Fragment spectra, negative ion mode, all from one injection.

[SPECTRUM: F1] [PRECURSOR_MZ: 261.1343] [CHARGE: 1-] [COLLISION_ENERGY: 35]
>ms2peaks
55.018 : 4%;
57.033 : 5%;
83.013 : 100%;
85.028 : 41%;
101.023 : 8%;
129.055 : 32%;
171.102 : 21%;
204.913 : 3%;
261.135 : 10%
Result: Tentative composition C12H21O6-. (p = 0.74). It comes off at 1.5 min.
Annotated peaks: m/z 261.135 C12H21O6- precursor; m/z 171.102 C9H15O3-; m/z 129.055 C6H9O3-; m/z 101.023 C4H5O3-; m/z 85.028 C4H5O2-; m/z 83.013 C4H3O2-; m/z 57.033 C3H5O-

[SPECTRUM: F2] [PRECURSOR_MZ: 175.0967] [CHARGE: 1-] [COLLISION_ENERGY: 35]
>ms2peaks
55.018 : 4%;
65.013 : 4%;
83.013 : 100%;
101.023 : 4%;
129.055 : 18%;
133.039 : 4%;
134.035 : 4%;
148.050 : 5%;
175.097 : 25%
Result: The ion is C8H15O4-. (p = 0.93). It comes off at 1.5 min.
Annotated peaks: m/z 175.097 C8H15O4- precursor; m/z 129.055 C6H9O3-; m/z 101.023 C4H5O3-; m/z 83.013 C4H3O2-; m/z 55.018 C3H3O-

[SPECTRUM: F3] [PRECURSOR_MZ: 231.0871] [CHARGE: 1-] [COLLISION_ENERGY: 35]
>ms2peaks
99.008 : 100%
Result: Likely formula C10H16O6 ([M-H]-, ion C10H15O6-). (p = 0.89). It comes off at 1.6 min.
Annotated peaks: m/z 99.008 C4H3O3-

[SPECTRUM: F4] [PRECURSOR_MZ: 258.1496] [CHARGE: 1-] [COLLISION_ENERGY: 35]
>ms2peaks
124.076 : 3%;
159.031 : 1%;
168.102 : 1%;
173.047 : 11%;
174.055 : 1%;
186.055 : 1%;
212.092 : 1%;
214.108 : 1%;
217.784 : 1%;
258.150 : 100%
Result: Likely formula C16H21NO2 ([M-H]-, ion C16H20NO2-). Likely class: Quinolines and derivatives. (p = 0.98). It comes off at 1.7 min.
Ranked candidates for C16H21NO2 [M-H]-: 32% 2-heptyl-3-hydroxy-4(1H)-Quinolone, CCCCCCCc1nc2ccccc2c(O)c1O; 68% other
Annotated peaks: m/z 258.150 C16H20NO2- precursor; m/z 186.055 C11H8NO2-; m/z 174.055 C10H8NO2-; m/z 168.102 C9H14NO2-; m/z 124.076 C7H10NO-

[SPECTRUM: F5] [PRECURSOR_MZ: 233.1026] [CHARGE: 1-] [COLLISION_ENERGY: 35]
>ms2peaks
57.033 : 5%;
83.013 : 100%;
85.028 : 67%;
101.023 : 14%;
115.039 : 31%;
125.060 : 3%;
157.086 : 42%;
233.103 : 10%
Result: The ion is C10H17O6-. (p = 0.98). It comes off at 1.7 min.
Annotated peaks: m/z 233.103 C10H17O6- precursor; m/z 157.086 C8H13O3-; m/z 115.039 C5H7O3-; m/z 101.023 C4H5O3-; m/z 85.028 C4H5O2-; m/z 83.013 C4H3O2-; m/z 57.033 C3H5O-

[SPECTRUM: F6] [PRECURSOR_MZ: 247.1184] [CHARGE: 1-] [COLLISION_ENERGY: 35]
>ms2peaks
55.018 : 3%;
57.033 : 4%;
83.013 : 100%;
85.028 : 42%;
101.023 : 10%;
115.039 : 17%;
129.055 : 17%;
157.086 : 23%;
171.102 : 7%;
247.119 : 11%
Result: The ion is C11H19O6-. (p = 0.92). It comes off at 1.7 min.
Annotated peaks: m/z 247.119 C11H19O6- precursor; m/z 171.102 C9H15O3-; m/z 157.086 C8H13O3-; m/z 129.055 C6H9O3-; m/z 115.039 C5H7O3-; m/z 101.023 C4H5O3-; m/z 85.028 C4H5O2-; m/z 83.013 C4H3O2-

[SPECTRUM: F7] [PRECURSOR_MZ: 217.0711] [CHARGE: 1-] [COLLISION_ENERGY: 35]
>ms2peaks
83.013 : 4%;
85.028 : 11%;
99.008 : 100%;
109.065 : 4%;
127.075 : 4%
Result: The ion is C9H13O6-. (p = 0.98). It comes off at 1.8 min.
Annotated peaks: m/z 109.065 C7H9O-; m/z 99.008 C4H3O3-; m/z 85.028 C4H5O2-

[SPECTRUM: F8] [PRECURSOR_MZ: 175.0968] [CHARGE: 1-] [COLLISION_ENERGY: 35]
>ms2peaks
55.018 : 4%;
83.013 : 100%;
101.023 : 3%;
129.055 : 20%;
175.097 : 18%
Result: The ion is C8H15O4-. (p = 0.93). It comes off at 1.9 min.
Annotated peaks: m/z 175.097 C8H15O4- precursor; m/z 129.055 C6H9O3-; m/z 83.013 C4H3O2-; m/z 55.018 C3H3O-

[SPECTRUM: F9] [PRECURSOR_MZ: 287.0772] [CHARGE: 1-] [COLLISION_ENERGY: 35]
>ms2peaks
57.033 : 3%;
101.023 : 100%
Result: The ion is C12H15O8-. (p = 0.96). It comes off at 1.9 min.
Ranked candidates: 7% C=C(OC1C=C(C(=O)OC)C(O)C(O)C1O)C(=O)OC as [M-H]-; 4% COC(=O)C1=COC(O)C2C(C)OC(=O)CC12 as [M+HCOO]-; 89% other
Annotated peaks: m/z 101.023 C4H5O3-

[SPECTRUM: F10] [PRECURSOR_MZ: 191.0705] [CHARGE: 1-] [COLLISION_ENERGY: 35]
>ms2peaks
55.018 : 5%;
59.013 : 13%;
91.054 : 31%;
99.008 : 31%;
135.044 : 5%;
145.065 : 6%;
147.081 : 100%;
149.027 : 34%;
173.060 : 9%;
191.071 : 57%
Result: The ion is C11H11O3-. (p = 1.00). It comes off at 2.0 min.
Annotated peaks: m/z 191.071 C11H11O3- precursor; m/z 173.060 C11H9O2-; m/z 147.081 C10H11O-; m/z 145.065 C10H9O-; m/z 135.044 C8H7O2-; m/z 99.008 C4H3O3-; m/z 91.054 C7H7-; m/z 59.013 C2H3O2-; m/z 55.018 C3H3O-

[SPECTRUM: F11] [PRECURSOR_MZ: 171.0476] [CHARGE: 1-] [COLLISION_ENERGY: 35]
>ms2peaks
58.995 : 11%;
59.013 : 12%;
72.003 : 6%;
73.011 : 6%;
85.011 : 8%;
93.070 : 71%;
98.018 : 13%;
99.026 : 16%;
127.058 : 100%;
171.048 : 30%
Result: The ion is best explained as C8H11O2S-. It comes off at 2.1 min.
Annotated peaks: m/z 171.048 C8H11O2S- precursor; m/z 127.058 C7H11S-; m/z 99.026 C5H7S-; m/z 93.070 C7H9-; m/z 85.011 C4H5S-; m/z 73.011 C3H5S-; m/z 59.013 C2H3O2-; m/z 58.995 C2H3S-

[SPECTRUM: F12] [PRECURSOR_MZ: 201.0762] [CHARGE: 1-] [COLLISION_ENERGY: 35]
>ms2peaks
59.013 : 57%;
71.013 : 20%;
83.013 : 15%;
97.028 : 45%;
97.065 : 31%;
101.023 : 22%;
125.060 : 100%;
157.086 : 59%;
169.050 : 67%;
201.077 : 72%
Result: The ion is C9H13O5-. (p = 1.00). It comes off at 2.1 min.
Annotated peaks: m/z 201.077 C9H13O5- precursor; m/z 169.050 C8H9O4-; m/z 157.086 C8H13O3-; m/z 125.060 C7H9O2-; m/z 101.023 C4H5O3-; m/z 97.065 C6H9O-; m/z 97.028 C5H5O2-; m/z 83.013 C4H3O2-; m/z 71.013 C3H3O2-; m/z 59.013 C2H3O2-

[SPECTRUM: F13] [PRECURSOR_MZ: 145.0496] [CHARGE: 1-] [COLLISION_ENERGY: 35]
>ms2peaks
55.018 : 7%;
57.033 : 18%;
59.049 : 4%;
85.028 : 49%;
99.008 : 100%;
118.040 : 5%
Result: The ion is C6H9O4-. (p = 0.96). It comes off at 2.2 min.
Annotated peaks: m/z 99.008 C4H3O3-; m/z 85.028 C4H5O2-; m/z 59.049 C3H7O-; m/z 57.033 C3H5O-; m/z 55.018 C3H3O-

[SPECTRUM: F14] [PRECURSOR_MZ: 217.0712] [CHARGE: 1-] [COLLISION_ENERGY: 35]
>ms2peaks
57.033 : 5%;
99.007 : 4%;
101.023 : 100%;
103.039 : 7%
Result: The ion is C9H13O6-. (p = 0.99). It comes off at 2.2 min.
Annotated peaks: m/z 103.039 C4H7O3-; m/z 101.023 C4H5O3-; m/z 99.007 C4H3O3-; m/z 57.033 C3H5O-

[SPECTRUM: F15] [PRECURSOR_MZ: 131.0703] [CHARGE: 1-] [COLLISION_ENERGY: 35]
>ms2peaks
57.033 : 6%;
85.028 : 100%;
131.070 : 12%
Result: The ion is C6H11O3-. (p = 0.90). It comes off at 2.3 min.
Annotated peaks: m/z 131.070 C6H11O3- precursor; m/z 85.028 C4H5O2-; m/z 57.033 C3H5O-

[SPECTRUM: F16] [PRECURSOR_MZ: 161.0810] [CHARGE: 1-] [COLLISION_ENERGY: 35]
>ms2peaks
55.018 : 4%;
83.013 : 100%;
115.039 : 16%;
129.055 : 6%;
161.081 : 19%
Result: The ion is best explained as C7H13O4-. It comes off at 2.3 min.
Annotated peaks: m/z 161.081 C7H13O4- precursor; m/z 129.055 C6H9O3-; m/z 115.039 C5H7O3-; m/z 83.013 C4H3O2-

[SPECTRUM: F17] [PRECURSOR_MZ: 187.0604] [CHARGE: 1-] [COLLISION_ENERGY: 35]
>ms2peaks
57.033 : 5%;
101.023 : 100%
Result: Tentative composition C8H11O5-. (p = 0.82). It comes off at 2.4 min.
Annotated peaks: m/z 101.023 C4H5O3-; m/z 57.033 C3H5O-

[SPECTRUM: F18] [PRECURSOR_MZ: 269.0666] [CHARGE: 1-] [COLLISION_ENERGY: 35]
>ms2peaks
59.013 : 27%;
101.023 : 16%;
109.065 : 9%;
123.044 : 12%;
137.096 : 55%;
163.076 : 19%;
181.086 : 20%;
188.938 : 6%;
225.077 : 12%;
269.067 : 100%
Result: Likely formula C12H14O7 ([M-H]-, ion C12H13O7-). (p = 0.98). It comes off at 2.4 min.
Annotated peaks: m/z 269.067 C12H13O7- precursor; m/z 225.077 C11H13O5-; m/z 181.086 C10H13O3-; m/z 163.076 C10H11O2-; m/z 137.096 C9H13O-; m/z 123.044 C7H7O2-; m/z 109.065 C7H9O-; m/z 101.023 C4H5O3-; m/z 59.013 C2H3O2-

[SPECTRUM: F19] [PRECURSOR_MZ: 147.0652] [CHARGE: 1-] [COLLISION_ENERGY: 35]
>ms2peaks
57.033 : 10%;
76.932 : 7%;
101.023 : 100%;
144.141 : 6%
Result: The ion is C6H11O4-. (p = 0.92). It comes off at 2.4 min.
Annotated peaks: m/z 101.023 C4H5O3-; m/z 57.033 C3H5O-

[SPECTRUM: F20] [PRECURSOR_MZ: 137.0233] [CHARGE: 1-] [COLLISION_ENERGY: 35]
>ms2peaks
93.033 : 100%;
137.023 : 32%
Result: The ion is C7H5O3-. (p = 1.00). It comes off at 2.4 min.
Annotated peaks: m/z 137.023 C7H5O3- precursor; m/z 93.033 C6H5O-

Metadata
Mass spectrometer: Q Exactive
Method: HILIC negative mode DDA
Material: standard mix of compounds in water
Run type: standard
Run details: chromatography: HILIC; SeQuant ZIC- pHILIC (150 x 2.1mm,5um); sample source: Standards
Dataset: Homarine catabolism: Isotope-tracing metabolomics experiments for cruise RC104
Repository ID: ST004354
